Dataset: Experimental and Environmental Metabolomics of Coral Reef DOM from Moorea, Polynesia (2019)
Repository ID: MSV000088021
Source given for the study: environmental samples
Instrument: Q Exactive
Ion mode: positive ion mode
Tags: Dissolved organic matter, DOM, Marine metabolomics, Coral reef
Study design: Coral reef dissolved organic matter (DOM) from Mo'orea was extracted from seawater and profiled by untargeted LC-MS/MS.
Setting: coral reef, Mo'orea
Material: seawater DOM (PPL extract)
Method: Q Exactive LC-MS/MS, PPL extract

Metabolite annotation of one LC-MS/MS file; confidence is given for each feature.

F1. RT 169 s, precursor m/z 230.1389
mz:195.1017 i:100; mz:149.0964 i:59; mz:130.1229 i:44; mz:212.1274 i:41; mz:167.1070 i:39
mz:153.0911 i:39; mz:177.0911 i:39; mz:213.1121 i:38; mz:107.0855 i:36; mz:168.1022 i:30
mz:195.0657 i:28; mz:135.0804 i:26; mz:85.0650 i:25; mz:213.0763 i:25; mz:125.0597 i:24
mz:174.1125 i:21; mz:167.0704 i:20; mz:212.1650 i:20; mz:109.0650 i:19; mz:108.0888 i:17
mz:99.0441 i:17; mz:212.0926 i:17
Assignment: Ion formula C11H20NO4+; adduct and structure open. Estimated probability 0.99.
Peak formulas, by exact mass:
m/z 213.1121 C11H17O4+
m/z 212.1274 C11H18NO3+
m/z 195.1017 C11H15O3+
m/z 177.0911 C11H13O2+
m/z 174.1125 C8H16NO3+
m/z 168.1022 C9H14NO2+
m/z 167.1070 C10H15O2+
m/z 167.0704 C9H11O3+
m/z 153.0911 C9H13O2+
m/z 135.0804 C9H11O+
m/z 125.0597 C7H9O2+
m/z 109.0650 C7H9O+
m/z 107.0855 C8H11+
m/z 99.0441 C5H7O2+
m/z 85.0650 C5H9O+

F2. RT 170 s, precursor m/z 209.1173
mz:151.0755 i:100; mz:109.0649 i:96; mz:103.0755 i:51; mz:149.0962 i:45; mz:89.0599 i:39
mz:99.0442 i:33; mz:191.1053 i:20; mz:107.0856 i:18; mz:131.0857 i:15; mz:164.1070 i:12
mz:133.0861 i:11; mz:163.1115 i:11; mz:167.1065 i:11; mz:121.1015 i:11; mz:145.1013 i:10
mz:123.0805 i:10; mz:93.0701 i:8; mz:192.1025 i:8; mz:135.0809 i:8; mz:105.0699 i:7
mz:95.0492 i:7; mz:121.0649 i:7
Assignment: Ion formula C12H17O3+; adduct and structure open. Estimated probability 1.00.
Peak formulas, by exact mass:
m/z 167.1065 C10H15O2+
m/z 163.1115 C11H15O+
m/z 151.0755 C9H11O2+
m/z 145.1013 C11H13+
m/z 135.0809 C9H11O+
m/z 131.0857 C10H11+
m/z 121.0649 C8H9O+
m/z 109.0649 C7H9O+
m/z 107.0856 C8H11+
m/z 105.0699 C8H9+
m/z 103.0755 C5H11O2+
m/z 99.0442 C5H7O2+
m/z 95.0492 C6H7O+
m/z 93.0701 C7H9+

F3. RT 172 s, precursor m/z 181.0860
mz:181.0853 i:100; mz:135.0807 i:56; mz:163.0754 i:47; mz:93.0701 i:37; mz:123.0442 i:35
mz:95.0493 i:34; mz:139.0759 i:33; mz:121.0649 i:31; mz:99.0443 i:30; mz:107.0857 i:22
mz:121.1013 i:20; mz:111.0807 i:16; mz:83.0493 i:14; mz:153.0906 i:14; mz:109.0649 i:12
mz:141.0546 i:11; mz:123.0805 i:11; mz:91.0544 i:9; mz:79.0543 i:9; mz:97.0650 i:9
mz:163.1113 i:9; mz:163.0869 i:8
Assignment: Ion formula C10H13O3+; adduct and structure open. Possibly formed in the source. Estimated probability 1.00.
Peak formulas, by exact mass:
m/z 181.0853 C10H13O3+ (precursor)
m/z 163.0754 C10H11O2+
m/z 153.0906 C9H13O2+
m/z 141.0546 C7H9O3+
m/z 139.0759 C8H11O2+
m/z 135.0807 C9H11O+
m/z 123.0442 C7H7O2+
m/z 121.0649 C8H9O+
m/z 111.0807 C7H11O+
m/z 109.0649 C7H9O+
m/z 107.0857 C8H11+
m/z 99.0443 C5H7O2+
m/z 97.0650 C6H9O+
m/z 95.0493 C6H7O+
m/z 93.0701 C7H9+
m/z 91.0544 C7H7+
m/z 83.0493 C5H7O+
m/z 79.0543 C6H7+

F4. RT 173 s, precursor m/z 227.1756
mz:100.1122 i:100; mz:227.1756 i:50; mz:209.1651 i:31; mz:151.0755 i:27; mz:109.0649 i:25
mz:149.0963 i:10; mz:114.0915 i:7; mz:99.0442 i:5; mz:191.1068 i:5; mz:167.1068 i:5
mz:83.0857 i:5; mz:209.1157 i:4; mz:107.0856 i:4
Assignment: Ion formula C12H23N2O2+; adduct and structure open. Estimated probability 0.91.
Peak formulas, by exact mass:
m/z 227.1756 C12H23N2O2+ (precursor)
m/z 209.1651 C12H21N2O+
m/z 167.1068 C10H15O2+
m/z 114.0915 C6H12NO+
m/z 109.0649 C7H9O+
m/z 107.0856 C8H11+
m/z 100.1122 C6H14N+
m/z 99.0442 C5H7O2+
m/z 83.0857 C6H11+

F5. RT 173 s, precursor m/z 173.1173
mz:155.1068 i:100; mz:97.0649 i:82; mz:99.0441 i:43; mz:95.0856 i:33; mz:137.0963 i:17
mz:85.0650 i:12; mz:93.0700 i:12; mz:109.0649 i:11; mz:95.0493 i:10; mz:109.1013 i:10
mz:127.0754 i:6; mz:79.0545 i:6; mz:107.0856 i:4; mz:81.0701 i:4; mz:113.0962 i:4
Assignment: Likely formula C9H16O3 ([M+H]+, ion C9H17O3+). Estimated probability 0.97.
Peak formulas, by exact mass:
m/z 155.1068 C9H15O2+
m/z 137.0963 C9H13O+
m/z 127.0754 C7H11O2+
m/z 113.0962 C7H13O+
m/z 109.1013 C8H13+
m/z 109.0649 C7H9O+
m/z 107.0856 C8H11+
m/z 99.0441 C5H7O2+
m/z 97.0649 C6H9O+
m/z 95.0856 C7H11+
m/z 95.0493 C6H7O+
m/z 93.0700 C7H9+
m/z 85.0650 C5H9O+
m/z 81.0701 C6H9+
m/z 79.0545 C6H7+
